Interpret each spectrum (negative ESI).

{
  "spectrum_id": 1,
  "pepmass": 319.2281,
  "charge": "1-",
  "peaks": [[57.034, 11, "C3H5O-"], [59.985, 3], [83.050, 3], [99.045, 85, "C5H7O2-"], [125.097, 8, "C8H13O-"], [191.144, 6, "C13H19O-"], [193.123, 23, "C12H17O2-"], [203.088, 3], [275.238, 4, "C19H31O- (CO2 lost)"], [277.143, 4], [281.777, 3], [301.217, 4, "C20H29O2- (H2O lost)"], [319.228, 100, "C20H31O3- precursor"]]
}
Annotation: Ion C20H31O3-, likely [M-H]- of C20H32O3; structure open. Collision energy 27.5.

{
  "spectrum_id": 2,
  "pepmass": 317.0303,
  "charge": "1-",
  "peaks": [[93.035, 2], [97.030, 5], [109.030, 3], [121.030, 6, "C7H5O2-"], [137.025, 26, "C7H5O3-"], [165.019, 100, "C8H5O4-"], [166.023, 4], [317.030, 5, "C15H9O8- precursor"]]
}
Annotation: Composition C15H9O8-; not identified further. Collision energy 27.5.

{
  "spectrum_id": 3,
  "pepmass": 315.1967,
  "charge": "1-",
  "peaks": [[59.014, 2, "C2H3O2-"], [61.988, 8], [116.929, 1], [127.106, 1], [135.082, 2, "C9H11O-"], [163.077, 3, "C10H11O2-"], [201.093, 3, "C13H13O2-"], [217.072, 2], [219.846, 2], [231.139, 4, "C15H19O2- (C5H8O lost)"], [254.167, 8, "C18H22O-•"], [257.155, 7, "C17H21O2- (C3H6O lost)"], [269.191, 9, "C19H25O- (CH2O2 lost)"], [282.161, 4], [287.202, 9, "C19H27O2- (CO lost)"], [313.242, 1], [315.197, 100, "C20H27O3- precursor"]]
}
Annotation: Composition C20H27O3-; not identified further. Collision energy 27.5.

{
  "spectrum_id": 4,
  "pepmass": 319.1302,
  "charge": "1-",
  "peaks": [[59.014, 11, "C2H3O2-"], [69.030, 13], [71.014, 8, "C3H3O2-"], [87.009, 9, "C3H3O3-"], [93.035, 8, "C6H5O-"], [95.050, 9, "C6H7O-"], [109.029, 8, "C6H5O2-"], [113.061, 12, "C6H9O2-"], [123.045, 16, "C7H7O2-"], [134.061, 10, "C8H8NO-"], [136.077, 15, "C8H10NO-"], [149.049, 11, "C8H7NO2-•"], [157.051, 10, "C7H9O4-"], [164.072, 24, "C9H10NO2-"], [191.056, 9], [211.051, 45], [213.104, 6, "C13H13N2O-"], [219.114, 11, "C12H15N2O2-"], [233.046, 8, "C12H9O5- (C4H10N2 lost)"], [233.093, 7, "C12H13N2O3- (C4H6O2 lost)"], [241.099, 18, "C14H13N2O2- (C2H6O3 lost)"], [243.115, 11, "C14H15N2O2- (C2H4O3 lost)"], [271.109, 100, "C15H15N2O3- (CH4O2 lost)"], [272.112, 6], [289.120, 12, "C15H17N2O4- (CH2O lost)"], [299.056, 8], [301.120, 13, "C16H17N2O4- (H2O lost)"], [319.130, 85, "C16H19N2O5- precursor"]]
}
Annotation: Ion formula probably C16H19N2O5-. Collision energy 27.5.

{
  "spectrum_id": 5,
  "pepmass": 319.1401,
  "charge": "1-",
  "peaks": [[55.019, 3, "C3H3O-"], [58.006, 6], [59.014, 100, "C2H3O2-"], [71.014, 67, "C3H3O2-"], [72.993, 5, "C2HO3-"], [73.029, 7, "C3H5O2-"], [83.014, 5, "C4H3O2-"], [85.030, 17, "C4H5O2-"], [87.009, 5, "C3H3O3-"], [89.024, 68, "C3H5O3-"], [93.035, 6], [95.014, 3, "C5H3O2-"], [96.960, 9], [101.025, 41, "C4H5O3-"], [113.024, 23, "C5H5O3-"], [117.035, 3], [119.035, 26, "C4H7O4-"], [119.050, 5], [139.077, 49, "C8H11O2-"], [143.035, 4, "C6H7O4-"], [145.030, 13], [157.087, 6, "C8H13O3-"], [161.046, 6, "C6H9O5-"], [179.056, 4, "C6H11O6-"], [195.081, 9], [213.092, 11], [275.151, 3], [319.140, 40, "C14H23O8- precursor"]]
}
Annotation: Level 3: related to the [M-H]- ion of Hydroxytyrosol 1-O-glucoside, OCC1OC(OCCc2ccc(O)c(O)c2)C(O)C(O)C1O, with +H4 (+4.0313 Da). So [M-H]- of C14H24O8. Suggests four more hydrogens. Treat the relationship as a lead only. Collision energy 27.5.

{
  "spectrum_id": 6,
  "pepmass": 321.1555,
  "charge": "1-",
  "peaks": [[55.019, 5, "C3H3O-"], [57.034, 5, "C3H5O-"], [58.006, 5], [59.014, 73, "C2H3O2-"], [71.014, 100, "C3H3O2-"], [72.993, 4, "C2HO3-"], [73.029, 22, "C3H5O2-"], [83.014, 9, "C4H3O2-"], [85.030, 37, "C4H5O2-"], [87.009, 5, "C3H3O3-"], [89.025, 46, "C3H5O3-"], [95.014, 6, "C5H3O2-"], [97.066, 9, "C6H9O-"], [99.009, 9, "C4H3O3-"], [101.025, 64, "C4H5O3-"], [113.025, 37, "C5H5O3-"], [116.929, 10], [119.035, 18, "C4H7O4-"], [123.046, 3], [143.035, 5, "C6H7O4-"], [159.031, 7], [159.066, 19, "C7H11O4-"], [159.103, 8, "C8H15O3-"], [160.041, 20], [161.046, 31, "C6H9O5-"], [211.051, 3], [245.083, 4], [321.157, 21, "C14H25O8- precursor"]]
}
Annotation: Ion C14H25O8-, likely [M-H]- of C14H26O8; structure open. Collision energy 27.5.

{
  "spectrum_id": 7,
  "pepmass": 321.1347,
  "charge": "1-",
  "peaks": [[93.034, 2], [121.030, 70, "C7H5O2-"], [122.037, 5], [123.046, 4], [123.082, 23, "C8H11O-"], [135.045, 6, "C8H7O2-"], [137.024, 2], [149.061, 28, "C9H9O2-"], [177.093, 4], [217.123, 6, "C14H17O2-"], [218.131, 44, "C14H18O2-•"], [219.135, 3], [233.155, 3], [245.118, 10, "C15H17O3- (C2H4O3 lost)"], [261.113, 4, "C15H17O4- (C2H4O2 lost)"], [263.128, 3], [277.145, 100, "C16H21O4- (CO2 lost)"], [278.149, 8], [321.135, 38, "C17H21O6- precursor"]]
}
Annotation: Ion C17H21O6-, likely [M-H]- of C17H22O6; structure open. Collision energy 27.5.

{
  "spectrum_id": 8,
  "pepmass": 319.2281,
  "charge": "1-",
  "peaks": [[57.035, 39, "C3H5O-"], [59.985, 5], [71.050, 7, "C4H7O-"], [79.957, 1], [83.050, 5, "C5H7O-"], [85.066, 1], [99.045, 30, "C5H7O2-"], [123.082, 2, "C8H11O-"], [137.097, 2, "C9H13O-"], [145.030, 2, "C9H5O2-"], [153.129, 2, "C10H17O-"], [219.751, 2], [257.227, 7, "C19H29- (CH2O3 lost)"], [259.207, 4, "C18H27O- (C2H4O2 lost)"], [261.186, 23, "C17H25O2- (C3H6O lost)"], [275.238, 3, "C19H31O- (CO2 lost)"], [301.217, 10, "C20H29O2- (H2O lost)"], [319.228, 100, "C20H31O3- precursor"]]
}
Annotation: Composition C20H31O3-; not identified further. Collision energy 27.5.

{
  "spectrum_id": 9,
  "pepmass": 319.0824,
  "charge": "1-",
  "peaks": [[57.035, 16, "C3H5O-"], [59.014, 7, "C2H3O2-"], [71.014, 5, "C3H3O2-"], [83.014, 4], [89.025, 3], [93.035, 3], [95.014, 2], [97.030, 4], [109.030, 8, "C6H5O2-"], [121.030, 7, "C7H5O2-"], [125.025, 100, "C6H5O3-"], [126.028, 2], [133.030, 3], [137.024, 12, "C7H5O3-"], [161.025, 23, "C9H5O3-"], [164.012, 21], [165.019, 56, "C8H5O4-"], [166.023, 2], [177.020, 4, "C9H5O4-"], [197.046, 26, "C9H9O5-"], [287.056, 6, "C15H11O6- (CH4O lost)"], [319.082, 5, "C16H15O7- precursor"]]
}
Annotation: Composition C16H15O7-; not identified further. Collision energy 27.5.

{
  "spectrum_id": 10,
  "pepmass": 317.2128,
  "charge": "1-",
  "peaks": [[228.116, 2], [284.177, 2], [299.202, 100, "C20H27O2- (H2O lost)"], [300.205, 9], [317.212, 82, "C20H29O3- precursor"]]
}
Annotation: Ion C20H29O3-, likely [M-H]- of C20H30O3; structure open. Collision energy 27.5.
Ranked candidates for C20H30O3 [M-H]-: 7,11-dihydroxy ferruginol, CC(C)c1cc2c(c(O)c1O)C1(C)CCCC(C)(C)C1CC2O (13%); CC(C)c1cc2c(cc1O)C1(C)CCCC(C)(C)C1C(O)C2O (in silico) (3%); not listed (84%)

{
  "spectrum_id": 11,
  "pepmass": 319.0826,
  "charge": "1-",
  "peaks": [[57.034, 2, "C3H5O-"], [59.014, 15], [71.014, 9], [73.029, 3, "C3H5O2-"], [81.035, 3, "C5H5O-"], [83.050, 5, "C5H7O-"], [89.024, 10], [93.035, 37, "C6H5O-"], [97.030, 3], [101.024, 3], [111.045, 12, "C6H7O2-"], [113.025, 3], [117.035, 7, "C8H5O-"], [119.050, 100, "C8H7O-"], [120.054, 3], [125.025, 5], [137.024, 27, "C7H5O3-"], [139.040, 4, "C7H7O3-"], [139.077, 6], [145.030, 23, "C9H5O2-"], [155.035, 19, "C7H7O4-"], [163.040, 93, "C9H7O3-"], [164.044, 4], [183.030, 6], [319.082, 10, "C16H15O7- precursor"]]
}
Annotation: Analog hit: Dattelic acid | O=C(C=Cc1ccc(O)c(O)c1)OC1CC(C(=O)O)=CC(O)C1O | [M-H]- | delta -15.9949 | -O. Ion C16H15O7-, neutral C16H16O7. Probably one oxygen fewer (a deoxy form); the site is not known. The formula is firmer than the structure. Collision energy 27.5.

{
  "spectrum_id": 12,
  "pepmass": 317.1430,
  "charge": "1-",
  "peaks": [[79.957, 7], [95.952, 3], [96.960, 100, "HO4S-"], [203.038, 8, "C8H11O4S-"], [317.143, 95, "C15H25O5S- precursor"]]
}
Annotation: Ion C15H25O5S-, likely [M-H]- of C15H26O5S; structure open. Collision energy 27.5.

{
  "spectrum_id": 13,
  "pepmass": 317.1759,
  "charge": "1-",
  "peaks": [[59.014, 1], [71.014, 20, "C3H3O2-"], [85.004, 1], [98.001, 1], [99.009, 2, "C4H3O3-"], [111.009, 1, "C5H3O3-"], [115.004, 29, "C4H3O4-"], [201.165, 2, "C15H21-"], [202.767, 1], [213.128, 1], [227.181, 2, "C17H23- (C2H2O4 lost)"], [229.159, 1], [237.165, 4, "C18H21- (CH4O4 lost)"], [255.175, 21, "C18H23O- (CH2O3 lost)"], [256.179, 2], [273.186, 2, "C18H25O2- (CO2 lost)"], [299.166, 15, "C19H23O3- (H2O lost)"], [300.169, 1], [317.176, 100, "C19H25O4- precursor"]]
}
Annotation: Ion C19H25O4-, likely [M-H]- of C19H26O4; structure open. Collision energy 27.5.

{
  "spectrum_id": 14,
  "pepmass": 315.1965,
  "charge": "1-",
  "peaks": [[229.086, 3, "C14H13O3- (C6H14 lost)"], [233.155, 1, "C15H21O2- (C5H6O lost)"], [243.104, 1, "C15H15O3- (C5H12 lost)"], [244.110, 4, "C15H16O3-•"], [257.119, 1, "C16H17O3- (C4H10 lost)"], [285.151, 1], [299.166, 1, "C19H23O3- (CH4 lost)"], [300.173, 1, "C19H24O3-•"], [315.197, 100, "C20H27O3- precursor"]]
}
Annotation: Composition C20H27O3-; not identified further. Collision energy 27.5.

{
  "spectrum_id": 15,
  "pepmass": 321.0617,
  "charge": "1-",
  "peaks": [[59.014, 34, "C2H3O2-"], [69.035, 11, "C4H5O-"], [71.014, 36, "C3H3O2-"], [78.959, 16], [85.030, 64, "C4H5O2-"], [87.009, 11, "C3H3O3-"], [93.035, 12, "C6H5O-"], [95.014, 11, "C5H3O2-"], [97.030, 26, "C5H5O2-"], [101.025, 17, "C4H5O3-"], [109.030, 100, "C6H5O2-"], [110.001, 15], [111.009, 92, "C5H3O3-"], [113.025, 12, "C5H5O3-"], [121.030, 21, "C7H5O2-"], [123.009, 11], [125.024, 14, "C6H5O3-"], [141.020, 12, "C6H5O4-"], [149.025, 97, "C8H5O3-"], [150.033, 24, "C8H6O3-•"], [153.020, 82, "C7H5O4-"], [160.062, 15], [164.896, 28], [172.053, 12, "C11H8O2-•"], [178.951, 13], [189.056, 15, "C11H9O3-"], [216.043, 16, "C12H8O4-•"], [217.051, 51, "C12H9O4-"]]
}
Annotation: Ion C15H13O8-, likely [M-H]- of C15H14O8; structure open. Collision energy 27.5.
Ranked candidates for C15H14O8 [M-H]-: O=C1C2C(=CC(O)=CC2O)OC(c2ccc(O)c(O)c2)C1(O)O (40%); Dulcisflavan, Oc1ccc(C2Oc3c(O)c(O)c(O)c(O)c3CC2O)cc1O (4%); not listed (56%)

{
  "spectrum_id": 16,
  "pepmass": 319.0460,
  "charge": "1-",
  "peaks": [[59.014, 7, "C2H3O2-"], [69.064, 10], [113.061, 11], [125.025, 8, "C6H5O3-"], [137.025, 5, "C7H5O3-"], [143.050, 9, "C10H7O-"], [145.030, 6, "C9H5O2-"], [159.045, 13, "C10H7O2-"], [161.061, 7], [167.051, 8, "C12H7O-"], [177.019, 6, "C9H5O4-"], [183.045, 21, "C12H7O2-"], [185.024, 5], [187.040, 15, "C11H7O3-"], [191.035, 19, "C10H7O4-"], [211.040, 26, "C13H7O3-"], [214.028, 8], [215.035, 63, "C12H7O4-"], [217.014, 7], [229.014, 7], [229.050, 12, "C13H9O4- (C2H2O4 lost)"], [233.046, 33, "C12H9O5- (C3H2O3 lost)"], [239.036, 12], [257.046, 26, "C14H9O5- (CH2O3 lost)"], [283.024, 5], [301.035, 100, "C15H9O7- (H2O lost)"], [302.039, 7], [319.048, 26, "C15H11O8- precursor"]]
}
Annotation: Ion C15H11O8-, likely [M-H]- of C15H12O8; structure open. Collision energy 27.5.

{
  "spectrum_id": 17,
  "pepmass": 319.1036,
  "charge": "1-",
  "peaks": [[59.014, 25, "C2H3O2-"], [71.014, 16, "C3H3O2-"], [72.021, 3], [73.029, 3], [85.029, 7, "C4H5O2-"], [89.025, 13, "C3H5O3-"], [93.071, 3], [95.050, 25, "C6H7O-"], [101.024, 7, "C4H5O3-"], [109.065, 3], [113.025, 11, "C5H5O3-"], [113.061, 100, "C6H9O2-"], [114.064, 2], [119.035, 3], [125.025, 2], [127.076, 6, "C7H11O2-"], [137.025, 3], [137.061, 18, "C8H9O2-"], [139.040, 5, "C7H7O3-"], [151.004, 2], [157.051, 76, "C7H9O4-"], [158.054, 3], [161.045, 2], [181.050, 5, "C9H9O4-"], [191.056, 3], [199.061, 3], [259.083, 3], [301.033, 2]]
}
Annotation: Composition C13H19O9-; not identified further. Collision energy 27.5.

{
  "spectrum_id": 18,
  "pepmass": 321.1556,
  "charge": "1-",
  "peaks": [[58.006, 4], [59.014, 100, "C2H3O2-"], [71.014, 47, "C3H3O2-"], [72.993, 3], [73.030, 2], [83.014, 3], [85.030, 9, "C4H5O2-"], [87.009, 2], [89.025, 51, "C3H5O3-"], [95.014, 3], [101.024, 28, "C4H5O3-"], [113.025, 19, "C5H5O3-"], [119.035, 25, "C4H7O4-"], [141.092, 7, "C8H13O2-"], [143.035, 2], [159.103, 2], [179.056, 2], [321.156, 63, "C14H25O8- precursor"]]
}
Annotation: Ion C14H25O8-, likely [M-H]- of C14H26O8; structure open. Collision energy 27.5.

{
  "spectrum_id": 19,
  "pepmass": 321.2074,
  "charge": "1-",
  "peaks": [[57.035, 3], [59.014, 5, "C2H3O2-"], [61.988, 4], [69.034, 3], [71.050, 4], [83.051, 4], [155.145, 3], [249.223, 47, "C17H29O- (C2O3 lost)"], [250.225, 4], [277.217, 100, "C18H29O2- (CO2 lost)"], [278.221, 9], [321.206, 4, "C19H29O4- precursor"]]
}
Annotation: Ion C19H29O4-, likely [M-H]- of C19H30O4; structure open. Collision energy 27.5.

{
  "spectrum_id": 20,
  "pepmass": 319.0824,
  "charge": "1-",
  "peaks": [[73.030, 2, "C3H5O2-"], [81.035, 2, "C5H5O-"], [83.050, 5, "C5H7O-"], [93.035, 41, "C6H5O-"], [111.045, 11, "C6H7O2-"], [117.035, 9, "C8H5O-"], [119.050, 100, "C8H7O-"], [120.054, 3], [129.020, 4], [137.024, 25, "C7H5O3-"], [145.030, 29, "C9H5O2-"], [155.035, 22, "C7H7O4-"], [163.040, 88, "C9H7O3-"], [164.044, 3], [173.009, 2], [319.083, 14, "C16H15O7- precursor"]]
}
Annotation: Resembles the [M-H]- spectrum of Dattelic acid (O=C(C=Cc1ccc(O)c(O)c1)OC1CC(C(=O)O)=CC(O)C1O, m/z 335.0772); the precursor differs by -O. Likely C16H16O7, observed as [M-H]-. Likely change: one oxygen fewer (a deoxy form). The link is tentative. Collision energy 27.5.

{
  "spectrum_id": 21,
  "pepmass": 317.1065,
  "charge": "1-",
  "peaks": [[79.957, 2], [96.960, 100, "HO4S-"], [317.106, 45, "C14H21O6S- precursor"]]
}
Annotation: Ion C14H21O6S-, likely [M-H]- of C14H22O6S; structure open. Collision energy 27.5.

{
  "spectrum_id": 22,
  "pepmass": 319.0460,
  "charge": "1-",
  "peaks": [[55.019, 2], [59.014, 4], [71.014, 5, "C3H3O2-"], [71.050, 10], [95.050, 19], [96.960, 3], [97.030, 31, "C5H5O2-"], [101.025, 4], [109.030, 20, "C6H5O2-"], [115.040, 4], [137.025, 2], [139.040, 71, "C7H7O3-"], [140.044, 3], [153.020, 28, "C7H5O4-"], [165.019, 11, "C8H5O4-"], [183.030, 100, "C8H7O5-"], [184.033, 4]]
}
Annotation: Ion C15H11O8-, likely [M-H]- of C15H12O8; structure open. Collision energy 27.5.

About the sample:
Study organism: Schisandra chinensis
Mass spectrometer: Q Exactive
Data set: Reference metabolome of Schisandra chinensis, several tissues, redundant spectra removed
